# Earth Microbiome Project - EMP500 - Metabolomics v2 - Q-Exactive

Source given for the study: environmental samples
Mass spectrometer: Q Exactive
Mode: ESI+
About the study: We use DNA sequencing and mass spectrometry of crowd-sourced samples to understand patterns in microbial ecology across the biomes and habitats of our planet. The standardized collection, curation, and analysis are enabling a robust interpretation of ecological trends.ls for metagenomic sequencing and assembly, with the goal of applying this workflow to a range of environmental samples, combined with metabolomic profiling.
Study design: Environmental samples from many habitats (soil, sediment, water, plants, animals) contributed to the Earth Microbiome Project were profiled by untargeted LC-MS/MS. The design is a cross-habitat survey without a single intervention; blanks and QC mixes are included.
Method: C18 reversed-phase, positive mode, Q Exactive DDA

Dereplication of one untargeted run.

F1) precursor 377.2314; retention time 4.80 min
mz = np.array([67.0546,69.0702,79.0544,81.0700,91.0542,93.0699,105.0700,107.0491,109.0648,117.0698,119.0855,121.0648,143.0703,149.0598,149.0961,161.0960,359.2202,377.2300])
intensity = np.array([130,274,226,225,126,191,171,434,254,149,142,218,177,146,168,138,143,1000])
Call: No annotation.

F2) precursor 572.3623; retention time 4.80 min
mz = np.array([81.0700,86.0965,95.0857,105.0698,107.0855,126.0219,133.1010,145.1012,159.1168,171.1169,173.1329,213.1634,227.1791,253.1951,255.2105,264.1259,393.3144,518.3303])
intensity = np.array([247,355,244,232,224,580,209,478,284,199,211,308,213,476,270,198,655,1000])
annotation = ["C6H9+","C5H12N+","C7H11+","C8H9+","C8H11+","C2H8NO3S+","","","C12H15+","C13H15+","C13H17+","C16H21+","C17H23+","C19H25+","C19H27+","C11H22NO4S+","C28H41O+","C30H48NO4S+ loss of 3 H2O"]
Call: C30H54NO7S+; most likely C30H53NO7S as [M+H]+. No structure assigned.
Chance of each structure for C30H53NO7S [M+H]+: CC(CCC(C)C1CCC2C3C(O)CC4CC(O)CCC4(C)C3CC(O)C12C)C(C)C(=O)NCCS(=O)(=O)O (in silico): 11%; CC(C)C(CCC(C)C1CCC2C3C(O)CC4CC(O)CCC4(C)C3CC(O)C12C)C(=O)NCCS(=O)(=O)O (in silico): 3%; something else: 86%

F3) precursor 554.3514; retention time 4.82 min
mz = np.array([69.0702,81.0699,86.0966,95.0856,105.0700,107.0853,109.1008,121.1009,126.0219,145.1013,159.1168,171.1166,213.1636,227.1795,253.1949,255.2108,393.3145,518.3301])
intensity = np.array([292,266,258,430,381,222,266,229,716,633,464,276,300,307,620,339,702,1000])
annotation = ["","C6H9+","","C7H11+","C8H9+","C8H11+","C8H13+","C9H13+","C2H8NO3S+","","C12H15+","C13H15+","C16H21+","C17H23+","C19H25+","C19H27+","C28H41O+",""]
Call: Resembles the [M+H-H2O]+ spectrum of Taurocholic acid (CC(CCC(O)=NCCS(=O)(=O)O)C1CCC2C3C(O)CC4CC(O)CCC4(C)C3CC(O)C12C, m/z 498.2884); the precursor differs by +C4H8. That gives C30H52NO6S+. The link is tentative.

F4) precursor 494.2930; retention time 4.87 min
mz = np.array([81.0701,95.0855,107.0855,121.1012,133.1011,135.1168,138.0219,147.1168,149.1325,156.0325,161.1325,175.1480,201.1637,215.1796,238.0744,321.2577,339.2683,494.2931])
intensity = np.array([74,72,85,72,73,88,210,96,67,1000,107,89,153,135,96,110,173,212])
annotation = ["C6H9+","C7H11+","C8H11+","C9H13+","","C10H15+","C3H8NO3S+","C11H15+","C11H17+","C3H10NO4S+","C12H17+","C13H19+","C15H21+","C16H23+","C8H16NO5S+","C24H33+","C24H35O+","C27H44NO5S+ precursor"]
Call: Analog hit: (((7a,12b)-7,12-dihydroxy-24-oxocholan-24-yl)amino)ethanesulfonic acid | CC(CCC(=O)NCCS(=O)(=O)O)C1CCC2C3C(O)CC4CCCCC4(C)C3CC(O)C12C | [M+H-2H2O]+ | delta +30.0106 | +CH2O. Ion formula C27H44NO5S+. The link is tentative.

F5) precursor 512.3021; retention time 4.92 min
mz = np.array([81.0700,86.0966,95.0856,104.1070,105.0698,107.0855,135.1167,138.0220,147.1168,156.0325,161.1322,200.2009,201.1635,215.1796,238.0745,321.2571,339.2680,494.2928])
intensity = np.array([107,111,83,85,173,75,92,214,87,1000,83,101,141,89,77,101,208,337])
annotation = ["C6H9+","","C7H11+","","C8H9+","C8H11+","C10H15+","C3H8NO3S+","C11H15+","C3H10NO4S+","C12H17+","","C15H21+","C16H23+","C8H16NO5S+","C24H33+","C24H35O+",""]
Call: Level 3: related to the [M+H-H2O]+ ion of (((7a,12b)-7,12-dihydroxy-24-oxocholan-24-yl)amino)ethanesulfonic acid, CC(CCC(=O)NCCS(=O)(=O)O)C1CCC2C3C(O)CC4CCCCC4(C)C3CC(O)C12C, with +CH2O (+30.0106 Da). That gives C27H46NO6S+. Treat the relationship as a lead only.

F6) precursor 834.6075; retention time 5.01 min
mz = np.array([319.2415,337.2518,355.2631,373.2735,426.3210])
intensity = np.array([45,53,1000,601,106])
annotation = ["C24H31+","C24H33O+","C24H35O2+","C24H37O3+","C24H44NO5+"]
Call: The ion is C48H84NO10+.

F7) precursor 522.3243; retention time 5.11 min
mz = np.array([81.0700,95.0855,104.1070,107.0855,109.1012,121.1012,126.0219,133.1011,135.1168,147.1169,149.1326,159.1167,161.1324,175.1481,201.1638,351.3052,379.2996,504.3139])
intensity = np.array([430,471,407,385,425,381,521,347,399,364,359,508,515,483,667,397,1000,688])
annotation = ["C6H9+","C7H11+","","C8H11+","C8H13+","C9H13+","C2H8NO3S+","","C10H15+","C11H15+","C11H17+","C12H15+","C12H17+","C13H19+","C15H21+","","C27H39O+",""]
Call: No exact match. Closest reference: (((7a,12b)-7,12-dihydroxy-24-oxocholan-24-yl)amino)ethanesulfonic acid, CC(CCC(=O)NCCS(=O)(=O)O)C1CCC2C3C(O)CC4CCCCC4(C)C3CC(O)C12C ([M+H-2H2O]+ 464.2829), shifted by +58.0419 (+C3H6O). That gives C29H48NO5S+. The formula is firmer than the structure.

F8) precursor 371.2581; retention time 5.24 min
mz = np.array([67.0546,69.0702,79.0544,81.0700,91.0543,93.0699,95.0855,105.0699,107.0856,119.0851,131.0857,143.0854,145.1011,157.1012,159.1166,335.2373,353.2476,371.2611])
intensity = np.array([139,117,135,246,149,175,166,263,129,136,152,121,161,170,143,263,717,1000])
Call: No annotation.

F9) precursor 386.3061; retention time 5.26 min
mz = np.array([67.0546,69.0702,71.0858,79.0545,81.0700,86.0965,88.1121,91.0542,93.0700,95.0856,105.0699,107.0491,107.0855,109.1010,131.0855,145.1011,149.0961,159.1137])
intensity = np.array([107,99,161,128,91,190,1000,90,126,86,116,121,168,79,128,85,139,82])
annotation = ["C5H7+","C5H9+","C5H11+","C6H7+","C6H9+","C5H12N+","C5H14N+","C7H7+","C7H9+","C7H11+","C8H9+","C7H7O+","C8H11+","C8H13+","","","C10H13O+",""]
Call: Tentative composition C25H40NO2+.

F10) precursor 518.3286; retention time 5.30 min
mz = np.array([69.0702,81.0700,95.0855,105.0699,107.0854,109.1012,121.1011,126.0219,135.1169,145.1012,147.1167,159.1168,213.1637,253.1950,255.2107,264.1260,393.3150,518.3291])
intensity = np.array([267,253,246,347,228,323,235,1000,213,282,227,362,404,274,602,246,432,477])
annotation = ["C5H9+","C6H9+","C7H11+","C8H9+","C8H11+","C8H13+","C9H13+","C2H8NO3S+","C10H15+","","C11H15+","C12H15+","C16H21+","C19H25+","C19H27+","","C28H41O+","C30H48NO4S+ precursor"]
Call: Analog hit: (((7a,12b)-7,12-dihydroxy-24-oxocholan-24-yl)amino)ethanesulfonic acid | CC(CCC(=O)NCCS(=O)(=O)O)C1CCC2C3C(O)CC4CCCCC4(C)C3CC(O)C12C | [M+H-2H2O]+ | delta +54.0470 | +C4H6. Ion formula C30H48NO4S+. Treat the relationship as a lead only.

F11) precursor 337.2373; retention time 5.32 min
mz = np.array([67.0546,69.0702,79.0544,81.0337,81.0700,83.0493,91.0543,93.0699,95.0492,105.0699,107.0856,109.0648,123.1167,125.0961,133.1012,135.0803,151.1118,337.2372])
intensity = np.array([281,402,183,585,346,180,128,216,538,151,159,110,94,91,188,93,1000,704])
annotation = ["C5H7+","C5H9+","C6H7+","C5H5O+","C6H9+","C5H7O+","C7H7+","C7H9+","C6H7O+","C8H9+","C8H11+","C7H9O+","C9H15+","C8H13O+","","C9H11O+","C10H15O+","C20H33O4+ precursor"]
Call: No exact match. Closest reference: FA 18:3;O ([M+H]+ 295.2268), shifted by +42.0106 (+C2H2O). That gives C20H32O4 ([M+H]+). The formula is firmer than the structure.

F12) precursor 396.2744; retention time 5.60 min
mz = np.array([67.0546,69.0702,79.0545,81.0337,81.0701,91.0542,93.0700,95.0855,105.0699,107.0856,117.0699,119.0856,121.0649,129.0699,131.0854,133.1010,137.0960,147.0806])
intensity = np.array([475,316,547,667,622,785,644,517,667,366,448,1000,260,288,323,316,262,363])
annotation = ["C5H7+","C5H9+","C6H7+","C5H5O+","C6H9+","C7H7+","C7H9+","C7H11+","C8H9+","C8H11+","C9H9+","C9H11+","C8H9O+","C10H9+","","","C9H13O+","C10H11O+"]
Call: C22H38NO5+; most likely C22H34O5 as [M+NH4]+. No structure assigned.

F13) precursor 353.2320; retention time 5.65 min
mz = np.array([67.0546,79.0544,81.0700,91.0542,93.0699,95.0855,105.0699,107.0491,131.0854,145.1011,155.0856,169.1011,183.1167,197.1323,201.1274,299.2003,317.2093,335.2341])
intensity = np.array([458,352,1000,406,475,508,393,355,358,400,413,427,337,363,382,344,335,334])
annotation = ["C5H7+","C6H7+","C6H9+","C7H7+","C7H9+","C7H11+","C8H9+","C7H7O+","","","C12H11+","C13H13+","C14H15+","","","C20H27O2+ loss of 3 H2O","",""]
Call: C20H33O5+; most likely C20H32O5 as [M+H]+. No structure assigned.
Chance of each structure for C20H32O5 [M+H]+: 15-keto Prostaglandin E1, CCCCCC(=O)C=CC1C(O)CC(=O)C1CCCCCCC(=O)O: 30%; Prostaglandin H2, CCCCCC(O)C=CC1C2CC(OO2)C1CC=CCCCC(=O)O: 12%; Thromboxane A2, CCCCCC(O)C=CC1OC2CC(O2)C1CC=CCCCC(=O)O: 11%; CCCCCC(O)C1CC(C=CC=CCC=CCCCC(=O)O)OO1: 6%; something else: 41%

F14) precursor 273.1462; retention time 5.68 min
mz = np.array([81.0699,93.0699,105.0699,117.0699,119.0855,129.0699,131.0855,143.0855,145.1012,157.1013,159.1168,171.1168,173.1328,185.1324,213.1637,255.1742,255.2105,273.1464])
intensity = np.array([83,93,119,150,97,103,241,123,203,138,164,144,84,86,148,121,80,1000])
annotation = ["C6H9+","C7H9+","C8H9+","C9H9+","C9H11+","C10H9+","","C11H11+","","C12H13+","C12H15+","C13H15+","C13H17+","C14H17+ loss of CH5NaO3","","","","C15H22NaO3+ precursor"]
Call: C15H22NaO3+; most likely C15H22O3 as [M+Na]+. No structure assigned.

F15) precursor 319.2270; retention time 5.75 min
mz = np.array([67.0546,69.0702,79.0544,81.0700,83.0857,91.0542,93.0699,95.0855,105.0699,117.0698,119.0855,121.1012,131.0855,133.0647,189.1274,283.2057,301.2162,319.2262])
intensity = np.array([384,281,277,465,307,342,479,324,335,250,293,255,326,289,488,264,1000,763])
annotation = ["C5H7+","C5H9+","C6H7+","C6H9+","C6H11+","C7H7+","C7H9+","C7H11+","C8H9+","C9H9+","C9H11+","","","C9H9O+","C13H17O+","C20H27O+ loss of 2 H2O","C20H29O2+ loss of H2O","C20H31O3+ precursor"]
Call: Level 2: Prostaglandin A1 | C20H32O4 | [M+H-H2O]+ | CCCCCC(O)C=CC1C=CC(=O)C1CCCCCCC(=O)O Regioisomers cannot be ruled out by MS2.

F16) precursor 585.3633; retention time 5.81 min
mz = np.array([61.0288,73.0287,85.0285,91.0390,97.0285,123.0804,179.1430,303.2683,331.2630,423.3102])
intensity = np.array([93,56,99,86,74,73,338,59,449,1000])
annotation = ["C2H5O2+","C3H5O2+","C4H5O2+","C3H7O3+","C5H5O2+","C8H11O+","C12H19O+","C21H35O+","C22H35O2+","C25H43O5+"]
Call: The ion is C31H53O10+.

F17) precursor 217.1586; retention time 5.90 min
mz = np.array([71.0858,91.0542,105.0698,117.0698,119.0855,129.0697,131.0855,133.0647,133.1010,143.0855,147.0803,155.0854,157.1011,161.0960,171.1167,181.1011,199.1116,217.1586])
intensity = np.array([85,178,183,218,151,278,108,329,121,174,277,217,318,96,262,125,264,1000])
annotation = ["C5H11+","C7H7+","C8H9+","C9H9+","C9H11+ loss of C6H10O","C10H9+ loss of C5H12O","","C9H9O+ loss of C6H12","","C11H11+ loss of C4H10O","C10H11O+ loss of C5H10","C12H11+ loss of C3H10O","C12H13+ loss of C3H8O","C11H13O+ loss of C4H8","C13H15+ loss of C2H6O","","","C15H21O+ precursor"]
Call: The ion is C15H21O+.

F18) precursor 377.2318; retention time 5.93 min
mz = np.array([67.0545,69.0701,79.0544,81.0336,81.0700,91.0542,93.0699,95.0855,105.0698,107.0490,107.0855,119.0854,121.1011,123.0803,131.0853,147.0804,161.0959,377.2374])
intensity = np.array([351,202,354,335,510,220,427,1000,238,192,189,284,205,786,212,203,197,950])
annotation = ["C5H7+","C5H9+","C6H7+","C5H5O+","C6H9+","C7H7+","C7H9+","C7H11+","C8H9+","C7H7O+","C8H11+","C9H11+","C9H13+","C8H11O+","","C10H11O+","C11H13O+",""]
Call: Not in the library, but it fragments like 4-acetyloxy-8-(3-oxo-2-pent-2-enylcyclopenten-1-yl)octanoic acid (CCC=CCC1=C(CCCCC(CCC(=O)O)OC(C)=O)CCC1=O) offset by +26.0157 = +C2H2. That gives C22H32O5 ([M+H]+). The link is tentative.

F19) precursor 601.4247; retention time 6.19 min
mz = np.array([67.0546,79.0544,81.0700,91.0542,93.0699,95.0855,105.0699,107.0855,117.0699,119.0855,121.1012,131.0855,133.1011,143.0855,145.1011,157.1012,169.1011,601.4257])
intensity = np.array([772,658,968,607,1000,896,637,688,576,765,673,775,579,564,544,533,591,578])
annotation = ["C5H7+","C6H7+","C6H9+","C7H7+","C7H9+","C7H11+","C8H9+","C8H11+","C9H9+","C9H11+","C9H13+","","","C11H11+","","C12H13+","C13H13+","C40H57O4+ precursor"]
Call: The ion is C40H57O4+.

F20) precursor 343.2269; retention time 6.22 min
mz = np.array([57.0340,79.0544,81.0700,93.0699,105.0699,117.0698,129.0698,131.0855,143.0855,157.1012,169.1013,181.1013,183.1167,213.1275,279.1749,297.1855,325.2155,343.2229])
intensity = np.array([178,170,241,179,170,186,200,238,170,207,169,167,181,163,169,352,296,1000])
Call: No annotation.

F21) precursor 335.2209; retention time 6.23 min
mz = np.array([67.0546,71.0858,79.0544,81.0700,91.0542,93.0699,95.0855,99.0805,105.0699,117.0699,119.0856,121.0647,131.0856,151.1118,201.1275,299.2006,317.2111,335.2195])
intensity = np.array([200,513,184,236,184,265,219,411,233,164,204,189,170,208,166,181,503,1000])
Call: Unknown.

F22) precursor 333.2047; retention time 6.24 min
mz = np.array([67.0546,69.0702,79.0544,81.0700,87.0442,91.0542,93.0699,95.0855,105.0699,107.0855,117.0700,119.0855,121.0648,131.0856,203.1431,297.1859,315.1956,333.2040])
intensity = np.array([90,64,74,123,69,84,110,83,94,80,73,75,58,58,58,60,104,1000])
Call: Not annotated.

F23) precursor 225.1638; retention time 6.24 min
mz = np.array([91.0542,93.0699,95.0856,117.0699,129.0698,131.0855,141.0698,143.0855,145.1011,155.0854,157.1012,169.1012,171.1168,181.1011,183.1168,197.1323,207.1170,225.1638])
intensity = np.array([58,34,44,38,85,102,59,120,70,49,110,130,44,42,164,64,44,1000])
annotation = ["C7H7+","C7H9+","C7H11+","C9H9+","C10H9+ loss of C7H12","","C11H9+ loss of C6H12","C11H11+ loss of C6H10","","C12H11+ loss of C5H10","C12H13+ loss of C5H8","C13H13+ loss of C4H8","C13H15+ loss of C4H6","C14H13+ loss of C3H8","C14H15+ loss of C3H6","C15H17+ loss of C2H4","","C17H21+ precursor"]
Call: The ion is C17H21+.

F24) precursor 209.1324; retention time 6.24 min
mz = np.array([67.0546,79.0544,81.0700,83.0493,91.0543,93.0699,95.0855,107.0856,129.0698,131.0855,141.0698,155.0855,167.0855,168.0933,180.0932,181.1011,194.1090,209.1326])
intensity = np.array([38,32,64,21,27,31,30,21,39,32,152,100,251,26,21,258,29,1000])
annotation = ["C5H7+","C6H7+","C6H9+","","C7H7+","C7H9+","C7H11+","C8H11+","C10H9+ loss of C6H8","","C11H9+ loss of C5H8","C12H11+ loss of C4H6","C13H11+ loss of C3H6","C13H12+•","","C14H13+ loss of C2H4","C15H14+•","C16H17+ precursor"]
Call: The ion is C16H17+.

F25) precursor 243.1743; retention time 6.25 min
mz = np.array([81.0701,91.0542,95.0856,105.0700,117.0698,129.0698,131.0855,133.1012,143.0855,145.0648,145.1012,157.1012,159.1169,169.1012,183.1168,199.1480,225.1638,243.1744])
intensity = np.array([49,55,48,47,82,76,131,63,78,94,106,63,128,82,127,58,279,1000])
annotation = ["C6H9+","C7H7+","C7H11+","C8H9+","C9H9+","C10H9+","","","C11H11+","C10H9O+ loss of C7H14","","C12H13+ loss of C5H10O","C12H15+ loss of C5H8O","C13H13+ loss of C4H10O","C14H15+ loss of C3H8O","C15H19+ loss of C2H4O","C17H21+ loss of H2O","C17H23O+ precursor"]
Call: The ion is C17H23O+.

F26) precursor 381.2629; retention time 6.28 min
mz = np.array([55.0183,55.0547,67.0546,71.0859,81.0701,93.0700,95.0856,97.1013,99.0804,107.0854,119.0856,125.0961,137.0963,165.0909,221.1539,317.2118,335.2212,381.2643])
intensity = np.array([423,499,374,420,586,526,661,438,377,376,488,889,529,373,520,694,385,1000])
annotation = ["C3H3O+","C4H7+","C5H7+","","C6H9+","C7H9+","C7H11+","C7H13+","","C8H11+","C9H11+","C8H13O+","C9H13O+","","C14H21O2+","","","C22H37O5+ precursor"]
Call: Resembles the [M+H-H2O]+ spectrum of FA 18:3;O2 (m/z 293.2111); the precursor differs by +C4H8O2. That gives C22H37O5+. The formula is firmer than the structure.

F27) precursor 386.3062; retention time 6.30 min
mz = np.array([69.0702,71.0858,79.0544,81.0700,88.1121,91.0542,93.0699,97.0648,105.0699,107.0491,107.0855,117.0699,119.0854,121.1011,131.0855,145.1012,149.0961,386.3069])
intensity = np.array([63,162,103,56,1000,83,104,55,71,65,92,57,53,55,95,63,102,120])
annotation = ["C5H9+","C5H11+","C6H7+","C6H9+","C5H14N+","C7H7+","C7H9+","C6H9O+","C8H9+","C7H7O+","C8H11+","C9H9+","C9H11+","C9H13+","","","C10H13O+","C25H40NO2+ precursor"]
Call: Tentative composition C25H40NO2+.

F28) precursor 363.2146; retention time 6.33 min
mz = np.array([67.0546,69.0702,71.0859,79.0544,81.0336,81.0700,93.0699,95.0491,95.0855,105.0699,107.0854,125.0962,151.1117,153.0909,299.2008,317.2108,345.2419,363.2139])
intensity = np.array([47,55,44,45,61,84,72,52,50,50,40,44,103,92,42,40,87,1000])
annotation = ["C5H7+","C5H9+","C5H11+","C6H7+","C5H5O+","C6H9+","C7H9+","C6H7O+","C7H11+","C8H9+","C8H11+","C8H13O+","C10H15O+","C9H13O2+","","","","C19H32NaO5+ precursor"]
Call: The ion is C19H32NaO5+. Another ion of the same compound would help confirm this.

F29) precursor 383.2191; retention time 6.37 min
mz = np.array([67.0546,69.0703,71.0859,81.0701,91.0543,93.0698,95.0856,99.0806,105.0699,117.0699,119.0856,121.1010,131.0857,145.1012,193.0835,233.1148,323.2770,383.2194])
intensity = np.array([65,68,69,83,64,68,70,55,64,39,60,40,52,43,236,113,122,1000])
annotation = ["C5H7+","C5H9+","C5H11+","C6H9+","C7H7+","C7H9+","C7H11+","C6H11O+","C8H9+","C9H9+","C9H11+","C9H13+","","","C9H14NaO3+","C12H18NaO3+","","C22H32NaO4+ precursor"]
Call: C22H32NaO4+; most likely C22H32O4 as [M+Na]+. No structure assigned.
